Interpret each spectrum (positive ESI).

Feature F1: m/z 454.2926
81.0702 5 C6H9+
83.0856 4 C6H11+
85.1012 4 C6H13+
95.0856 9 C7H11+
103.0390 13 C4H7O3+
155.0106 6 C3H8O5P+
282.2788 11 C18H36NO+
313.2734 100 C19H37O3+
393.2393 4 C19H38O6P+
Assignment: lysophosphatidylethanolamine; LPE 16:0; C21H44NO7P; [M+H]+. Observed at 5.1 min.

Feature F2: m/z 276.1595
124.0394 100 C6H6NO2+
138.0550 40 C7H8NO2+
152.0709 10 C8H10NO2+
166.0868 20 C9H12NO2+
192.1021 21 C11H14NO2+
206.1172 4 C12H16NO2+
276.1603 66 precursor
Assignment: Composition C16H22NO3+; not identified further. Observed at 5.1 min.

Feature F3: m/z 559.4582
81.0701 58 C6H9+
83.0857 36 C6H11+
93.0699 18 C7H9+
95.0856 59 C7H11+
97.1012 48 C7H13+
107.0859 24 C8H11+
109.1012 48 C8H13+
111.1170 25 C8H15+
119.0856 17 C9H11+
121.1012 64 C9H13+
123.1170 22 C9H15+
133.1014 33 C10H13+
135.1169 63 C10H15+
137.1325 17 C10H17+
147.1167 27 C11H15+
161.1331 27 C12H17+
217.1954 78 C16H25+
235.2058 100 C16H27O+
253.2162 72 C16H29O2+
271.2262 26 C16H31O3+
487.4153 43 C32H55O3+
505.4256 22 C32H57O4+
Assignment: Likely formula C32H62O7 ([M+H]+, ion C32H63O7+). Observed at 5.2 min.
Candidates for C32H62O7 [M+H]+, with the chance of each: O=C(O)CCCCCCCCC(O)CCCCCCOC(=O)CCCCCCCCC(O)CCCCCCO (0.17); O=C(O)CCCCCCCCC(CCCCCCO)OC(=O)CCCCCCCCC(O)CCCCCCO (0.06); none of these (0.77)

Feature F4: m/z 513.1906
91.0543 11 C7H7+
105.0335 6 C7H5O+
131.0491 10 C9H7O+
243.1016 27 C15H15O3+
255.0651 15 C15H11O4+
359.1280 100 C23H19O4+
Assignment: Likely formula C31H28O7 ([M+H]+, ion C31H29O7+). Class: Diarylheptanoids. Observed at 5.3 min.
Candidates for C31H28O7 [M+H]+, with the chance of each: COc1cc(O)c(C(c2ccccc2)c2c(O)c(C)c(O)c3c2OC(c2ccccc2)CC3=O)c(O)c1C (0.10); none of these (0.90)

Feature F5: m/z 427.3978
81.0702 29 C6H9+
83.0858 20 C6H11+
95.0856 56 C7H11+
97.1013 16 C7H13+
107.0854 15 C8H11+
109.1013 42 C8H13+
121.1013 26 C9H13+
123.1168 37 C9H15+
135.1173 22 C10H15+
137.1328 21 C10H17+
149.1329 28 C11H17+
161.1326 14
163.1484 16 C12H19+
179.1793 17 C13H23+
189.1638 13
191.1795 100 C14H23+
205.1952 17 C15H25+
217.1949 24
231.2111 26
263.2366 21
409.3855 87 C27H53S+
427.4024 36
Assignment: Ion C27H55OS+; neutral C27H54OS, RDBE 1; structure open. Observed at 6.2 min.

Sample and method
Listed for the study as a whole: Pseudomonas, Bacillus, Melon
Instrument: Q Exactive
Sample metadata: treatment: Pseudomonas 1606 and 3610 together; material: soil
Dataset: bacterized plants
